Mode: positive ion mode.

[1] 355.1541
strong (>30%): 165.055 [C9H9O3+]
medium (5-30%): 135.044 [C8H7O2+] 149.024 [C8H5O3+] 149.060 [C9H9O2+] 143.086 [C11H11+] 254.094 151.075 [C9H11O2+] 165.091 [C10H13O2+] 308.902 135.080 [C9H11O+] 161.060 [C10H9O2+] 214.874 171.080 [C12H11O+] 131.049 [C9H7O+] 253.087 163.076 [C10H11O2+]
weak (<5%): 201.092 [C13H13O2+] 250.097 167.070 67.054 103.054
Call: Composition C21H23O5+; not identified further. Elutes at 10.4 min.

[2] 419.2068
strong (>30%): 201.091 [C13H13O2+] 170.058 [C8H10O4+•] 181.086 [C10H13O3+] 167.071 [C9H11O3+] 216.115 [C14H16O2+•] 147.044 [C9H7O2+] 195.102 [C11H15O3+] 179.071 [C10H11O3+]
medium (5-30%): 169.086 [C9H13O3+] 173.096 [C12H13O+] 119.049 [C8H7O+] 233.118 [C14H17O3+] 209.118 [C12H17O3+] 155.070 [C8H11O3+] 154.063 [C8H10O3+•] 151.076 [C9H11O2+] 166.062 [C9H10O3+•] 183.066 [C9H11O4+] 155.034 [C7H7O4+] 247.133 [C15H19O3+] 194.094 [C11H14O3+•] 232.110 [C14H16O3+•] 197.081 [C10H13O4+] 193.086 [C11H13O3+] 149.023 [C8H5O3+] 180.078 202.099 123.044 [C7H7O2+]
Call: C23H31O7+; most likely C23H30O7 as [M+H]+. No structure assigned. Elutes at 10.2 min.

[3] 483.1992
strong (>30%): 193.086 [C11H13O3+] 483.200 [precursor]
medium (5-30%): 234.050 [C10H11NaO5+•] 251.128 [C14H19O4+] 165.091 [C10H13O2+] 161.060 [C10H9O2+] 275.090 219.102 [C13H15O3+] 133.065 [C9H9O+] 216.077
weak (<5%): 220.110 231.100 423.177 [C23H28NaO6+] 188.084 211.097 224.105 193.106 369.171 367.118 233.078 204.077 73.065 162.067 150.068
Call: Composition C25H32NaO8+; not identified further. This ion alone may not settle the call. Elutes at 10.3 min.

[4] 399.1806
strong (>30%): 165.055 [C9H9O3+]
medium (5-30%): 180.078 [C10H12O3+•] 195.102 [C11H15O3+] 265.123 [C18H17O2+] 187.076 [C12H11O2+] 239.071 [C15H11O3+] 163.075 [C10H11O2+] 135.044 [C8H7O2+] 223.076 [C15H11O2+] 293.118 237.092 [C16H13O2+] 235.112 [C17H15O+] 229.087 211.076 [C14H11O2+]
weak (<5%): 252.079 135.080 [C9H11O+] 189.055 [C11H9O3+] 161.060 [C10H9O2+] 236.084 251.107 [C17H15O2+] 224.084 107.049 [C7H7O+] 249.092 283.098 205.086 131.049 159.080 154.063
Call: Composition C23H27O6+; not identified further. Elutes at 10.2 min.

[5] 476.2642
strong (>30%): 211.097 [C11H15O4+]
medium (5-30%): 179.070 [C10H11O3+] 193.086 [C11H13O3+] 329.138 [C19H21O5+] 165.091 [C10H13O2+] 297.112 183.065 [C9H11O4+] 339.159 221.117 [C13H17O3+] 181.086 [C10H13O3+] 189.091 [C12H13O2+] 298.120 195.065 [C10H11O4+] 147.044 [C9H7O2+] 279.138 163.039 [C9H7O3+] 307.135 269.117 [C17H17O3+] 151.075 [C9H11O2+] 231.139 371.186 [C22H27O5+]
weak (<5%): 178.062 229.123 235.097 201.091 270.125 196.073 311.164
Call: C26H38NO7+; most likely C26H34O7 as [M+NH4]+. No structure assigned. Elutes at 10.2 min.

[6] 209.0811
strong (>30%): 91.054 [C7H7+] 103.054 [C8H7+] 106.041 [C7H6O+•] 105.034 [C7H5O+] 121.065 [C8H9O+] 95.049 [C6H7O+] 149.060 [C9H9O2+]
medium (5-30%): 93.070 [C7H9+] 79.054 [C6H7+] 89.039 [C7H5+] 68.997 [C3HO2+] 117.960 119.049 [C8H7O+] 78.046 [C6H6+•] 93.033 [C6H5O+] 107.049 [C7H7O+] 117.034 [C8H5O+] 134.036 [C8H6O2+•] 65.039 [C5H5+] 178.099 77.039 [C6H5+] 81.070 [C6H9+] 151.076 [C9H11O2+] 131.049 [C9H7O+] 163.076 [C10H11O2+] 147.044 [C9H7O2+] 71.013 [C3H3O2+] 55.018 [C3H3O+]
Call: Composition C11H13O4+; not identified further. Elutes at 10.2 min.

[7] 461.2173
strong (>30%): 211.097 [C11H15O4+] 179.071 [C10H11O3+] 183.065 [C9H11O4+]
medium (5-30%): 147.044 [C9H7O2+] 195.065 [C10H11O4+] 193.086 [C11H13O3+] 209.118 [C12H17O3+] 196.073 [C10H12O4+•] 219.102 [C13H15O3+] 165.091 [C10H13O2+] 163.039 [C9H7O3+] 181.086 [C10H13O3+] 251.128 [C14H19O4+] 188.083 327.123 [C19H19O5+] 151.076 [C9H11O2+] 313.107 [C18H17O5+] 170.058 328.130 204.078 278.131 299.128 [C18H19O4+] 194.094
weak (<5%): 294.126 173.096 [C12H13O+] 295.096 161.060 [C10H9O2+] 309.149 [C20H21O3+]
Call: C25H33O8+; most likely C25H32O8 as [M+H]+. No structure assigned. Elutes at 10.3 min.

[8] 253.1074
strong (>30%): 147.044 [C9H7O2+] 183.065 [C9H11O4+] 119.049 [C8H7O+]
medium (5-30%): 196.073 [C10H12O4+•] 123.044 [C7H7O2+] 163.039 [C9H7O3+] 179.070 [C10H11O3+] 170.057 [C8H10O4+•] 151.075 [C9H11O2+] 91.054 [C7H7+] 181.049 [C9H9O4+] 107.049 [C7H7O+] 155.034 [C7H7O4+] 105.070 [C8H9+] 137.060 [C8H9O2+] 155.070 [C8H11O3+] 133.065 [C9H9O+] 211.097 [C11H15O4+] 165.091 [C10H13O2+] 95.049 [C6H7O+]
weak (<5%): 135.044 [C8H7O2+] 79.054 123.080 103.054 150.068 136.051 140.046 168.042
Call: C13H17O5+; most likely C13H16O5 as [M+H]+. No structure assigned. Class: Phenol esters. Elutes at 10.3 min.

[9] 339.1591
strong (>30%): 135.044 [C8H7O2+] 149.060 [C9H9O2+] 173.060 [C11H9O2+] 283.097 167.107 [C10H15O2+] 151.075 [C9H11O2+] 266.094 [C17H14O3+•]
medium (5-30%): 265.087 [C17H13O3+] 165.055 [C9H9O3+] 298.121 217.123 [C14H17O2+] 139.075 [C8H11O2+] 203.107 [C13H15O2+] 135.080 [C9H11O+] 143.049 [C10H7O+] 165.091 [C10H13O2+] 189.091 [C12H13O2+] 292.111 267.102 [C17H15O3+] 255.102 [C16H15O3+] 251.071 [C16H11O3+] 215.071 [C13H11O3+] 297.114 269.081 [C16H13O4+] 217.101 [C17H13+] 115.054 [C9H7+] 201.091 [C13H13O2+] 171.081 [C12H11O+]
Call: Composition C21H23O4+; not identified further. Elutes at 10.2 min.

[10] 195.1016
strong (>30%): 154.062 [C8H10O3+•] 107.049 [C7H7O+] 103.054 [C8H7+] 139.039 [C7H7O3+] 65.038 [C5H5+] 79.054 [C6H7+] 68.997 [C3HO2+] 105.070 [C8H9+]
medium (5-30%): 95.049 [C6H7O+] 93.033 [C6H5O+] 91.054 [C7H7+] 135.044 [C8H7O2+] 163.039 111.044 [C6H7O2+] 135.080 [C9H11O+] 71.940 115.054 [C9H7+] 67.054 [C5H7+] 120.057 77.038 [C6H5+] 55.018 [C3H3O+] 124.052 121.065 [C8H9O+] 93.070 [C7H9+] 89.060
weak (<5%): 131.049 [C9H7O+] 71.929 55.054 [C4H7+]
Call: Composition C11H15O3+; not identified further. May be an in-source fragment. Elutes at 10.2 min.

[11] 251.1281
strong (>30%): 57.070 [C4H9+] 81.070 [C6H9+]
medium (5-30%): 97.065 [C6H9O+] 69.070 [C5H9+] 68.997 [C3HO2+] 149.060 [C9H9O2+] 177.128 [C12H17O+] 107.086 [C8H11+] 79.054 [C6H7+] 159.117 [C12H15+] 59.049 [C3H7O+]
weak (<5%): 93.070 [C7H9+] 55.054 [C4H7+] 121.101 [C9H13+] 135.116 119.086 135.044 121.065 107.049 195.065 91.054 83.049
Call: C14H19O4+; most likely C14H18O4 as [M+H]+. No structure assigned. Elutes at 10.3 min.
Ranked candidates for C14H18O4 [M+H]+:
3,6-ditert-butylfuro[3,2-b]furan-2,5-dione, CC(C)(C)C1=C2OC(=O)C(C(C)(C)C)=C2OC1=O, p=0.10
1,4-ditert-butylfuro[3,4-c]furan-3,6-dione, CC(C)(C)C1=C2C(=O)OC(C(C)(C)C)=C2C(=O)O1, p=0.07
C=CC1(C)COC(=O)C12OC(C(C)CC)=CC2=O, p=0.06
none of these, p=0.77

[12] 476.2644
strong (>30%): 211.097 [C11H15O4+] 210.089 [C11H14O4+•] 179.071 [C10H11O3+]
medium (5-30%): 193.086 [C11H13O3+] 329.139 195.065 [C10H11O4+] 221.118 [C13H17O3+] 225.113 [C12H17O4+] 297.112 183.066 [C9H11O4+] 165.091 [C10H13O2+] 279.138 195.101 [C11H15O3+] 269.118 339.158 298.122 147.044 [C9H7O2+] 189.090 [C12H13O2+] 88.076 163.039 [C9H7O3+] 311.165
weak (<5%): 399.250 440.708 72.933
Call: C26H38NO7+; most likely C26H34O7 as [M+NH4]+. No structure assigned. Elutes at 10.2 min.

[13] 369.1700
strong (>30%): 165.091 [C10H13O2+] 151.075 [C9H11O2+] 193.086 [C11H13O3+] 201.091 [C13H13O2+]
medium (5-30%): 181.086 [C10H13O3+] 167.070 [C9H11O3+] 189.091 [C12H13O2+] 315.123 [C18H19O5+] 330.146 [C19H22O5+•] 178.063 [C10H10O3+•] 137.060 [C8H9O2+] 133.065 [C9H9O+] 161.060 [C10H9O2+] 124.052 [C7H8O2+•] 150.068 [C9H10O2+•] 255.102 [C16H15O3+] 192.078 [C11H12O3+•] 163.075 [C10H11O2+] 173.096 [C12H13O+] 105.070 [C8H9+] 287.129 [C17H19O4+] 161.096 [C11H13O+] 283.097 [C17H15O4+] 175.075 [C11H11O2+] 269.118 [C17H17O3+] 299.128 [C18H19O4+] 158.073 139.075 [C8H11O2+]
Call: Ion formula probably C22H25O5+. Elutes at 10.4 min.

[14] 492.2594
strong (>30%): 209.081 [C11H13O4+] 177.055 [C10H9O3+]
medium (5-30%): 149.060 [C9H9O2+] 121.065 [C8H9O+] 183.065 [C9H11O4+] 346.142 [C19H22O6+•] 103.054 [C8H7+] 217.123 [C14H17O2+] 119.049 [C8H7O+] 179.107 [C11H15O2+] 131.049 [C9H7O+]
weak (<5%): 106.041 105.034 203.107 151.076 181.087 147.044 91.054 211.097 81.070 159.045 191.107
Call: C26H38NO8+; most likely C26H34O8 as [M+NH4]+. No structure assigned. Elutes at 10.2 min.

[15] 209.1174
strong (>30%): 91.054 [C7H7+] 103.054 [C8H7+] 106.041 [C7H6O+•] 105.033 [C7H5O+] 121.065 [C8H9O+] 95.049 [C6H7O+]
medium (5-30%): 149.060 [C9H9O2+] 89.038 [C7H5+] 78.046 [C6H6+•] 79.054 [C6H7+] 93.070 [C7H9+] 68.997 [C3HO2+] 117.959 93.033 [C6H5O+] 119.049 [C8H7O+] 77.038 [C6H5+] 117.033 65.038 [C5H5+] 134.036 [C8H6O2+•] 107.049 [C7H7O+] 131.049 [C9H7O+] 81.070 [C6H9+] 147.044 [C9H7O2+] 163.075 [C10H11O2+] 151.075 [C9H11O2+] 55.018 [C3H3O+] 71.013 [C3H3O2+] 178.099
Call: Composition C12H17O3+; not identified further. Elutes at 10.2 min.

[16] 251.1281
strong (>30%): 57.070 [C4H9+] 81.070 [C6H9+]
medium (5-30%): 97.065 [C6H9O+] 69.070 [C5H9+] 68.997 [C3HO2+] 177.129 149.061 159.118 107.086 [C8H11+]
weak (<5%): 79.055 [C6H7+] 135.045 93.070 [C7H9+] 121.102 121.066 119.086 107.050 105.071 149.134 55.055 135.081 135.118 83.049 91.055 59.049 144.094
Call: C14H19O4+; most likely C14H18O4 as [M+H]+. No structure assigned. Elutes at 10.3 min.
Ranked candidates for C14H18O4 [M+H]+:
3,6-ditert-butylfuro[3,2-b]furan-2,5-dione, CC(C)(C)C1=C2OC(=O)C(C(C)(C)C)=C2OC1=O, p=0.10
1,4-ditert-butylfuro[3,4-c]furan-3,6-dione, CC(C)(C)C1=C2C(=O)OC(C(C)(C)C)=C2C(=O)O1, p=0.07
C=CC1(C)COC(=O)C12OC(C(C)CC)=CC2=O, p=0.06
none of these, p=0.77

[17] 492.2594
strong (>30%): 211.097 [C11H15O4+] 183.066 [C9H11O4+]
medium (5-30%): 193.086 [C11H13O3+] 179.071 [C10H11O3+] 209.118 147.044 [C9H7O2+] 196.072 [C10H12O4+•] 195.101 [C11H15O3+] 219.102 [C13H15O3+] 181.087 165.091 [C10H13O2+] 194.095 359.149 [C20H23O6+] 173.181 125.875 149.020 187.975
Call: C26H38NO8+; most likely C26H34O8 as [M+NH4]+. No structure assigned. Elutes at 10.3 min.

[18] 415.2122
strong (>30%): 119.086 [C9H11+]
medium (5-30%): 179.034 [C9H7O4+] 195.066 [C10H11O4+]
weak (<5%): 191.071 135.080 [C9H11O+] 163.074 [C10H11O2+] 185.217 142.100
Call: Eplerenone, COC(=O)C1CC2=CC(=O)CCC2(C)C23OC2CC2(C)C(CCC24CCC(=O)O4)C13; C24H30O6, [M+H]+. No standard was run. Elutes at 10.3 min.
Ranked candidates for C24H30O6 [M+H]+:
Eplerenone, COC(=O)C1CC2=CC(=O)CCC2(C)C23OC2CC2(C)C(CCC24CCC(=O)O4)C13, p=0.97
none of these, p=0.03

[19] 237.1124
strong (>30%): 180.078 [C10H12O3+•] 154.062 [C8H10O3+•] 107.049 [C7H7O+]
medium (5-30%): 103.054 [C8H7+] 165.055 [C9H9O3+] 135.080 [C9H11O+] 163.075 [C10H11O2+] 147.044 [C9H7O2+] 120.057 [C8H8O+•] 148.052 [C9H8O2+•] 91.054 [C7H7+] 105.070 [C8H9+] 159.081 [C11H11O+] 131.086 [C10H11+] 129.070 [C10H9+] 79.054 [C6H7+] 144.057 167.070 [C9H11O3+] 149.060 [C9H9O2+] 131.049 [C9H7O+] 119.049 [C8H7O+]
weak (<5%): 115.054 [C9H7+] 139.039 [C7H7O3+] 162.068 133.065 [C9H9O+] 83.049 [C5H7O+] 134.073 116.062
Call: C13H17O4+; most likely C13H16O4 as [M+H]+. No structure assigned. Elutes at 10.2 min.
Ranked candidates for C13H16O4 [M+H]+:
C=CCc1cc(OC)c(OC(C)=O)c(OC)c1, p=0.16
(3,4-dimethoxy-2-prop-2-enylphenyl) acetate, C=CCc1c(OC(C)=O)ccc(OC)c1OC, p=0.04
(2,3-dimethoxy-5-prop-2-enylphenyl) acetate, C=CCc1cc(OC)c(OC)c(OC(C)=O)c1, p=0.04
2-(2,6-dimethoxy-4-prop-2-enylphenoxy)acetaldehyde, C=CCc1cc(OC)c(OCC=O)c(OC)c1, p=0.04
none of these, p=0.72

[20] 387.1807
strong (>30%): 177.055 [C10H9O3+] 183.065 [C9H11O4+] 149.060 [C9H9O2+] 179.107 [C11H15O2+] 209.081 [C11H13O4+] 151.075 [C9H11O2+] 121.065 [C8H9O+] 167.070 [C9H11O3+] 346.142 [C19H22O6+•] 178.099 [C11H14O2+•] 331.118 163.039 [C9H7O3+] 181.086 [C10H13O3+] 195.065 [C10H11O4+] 217.123 [C14H17O2+]
medium (5-30%): 107.049 [C7H7O+] 163.076 [C10H11O2+] 103.054 [C8H7+] 106.041 [C7H6O+•] 131.049 [C9H7O+] 189.091 [C12H13O2+] 299.092 165.091 [C10H13O2+] 137.060 [C8H9O2+] 91.054 [C7H7+] 203.107 [C13H15O2+] 135.044 [C8H7O2+] 119.049 [C8H7O+]
Call: Composition C22H27O6+; not identified further. Elutes at 10.2 min.

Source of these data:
Species: Piper
Acquired on: Orbitrap ID-X
Preparation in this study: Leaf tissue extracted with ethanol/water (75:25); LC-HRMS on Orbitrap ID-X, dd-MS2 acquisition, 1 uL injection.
Extract: ethanol/water 75:25
Material: leaf
Method: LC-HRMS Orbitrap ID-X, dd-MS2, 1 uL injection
Data set: Piper Plants LC-HRMS Screening
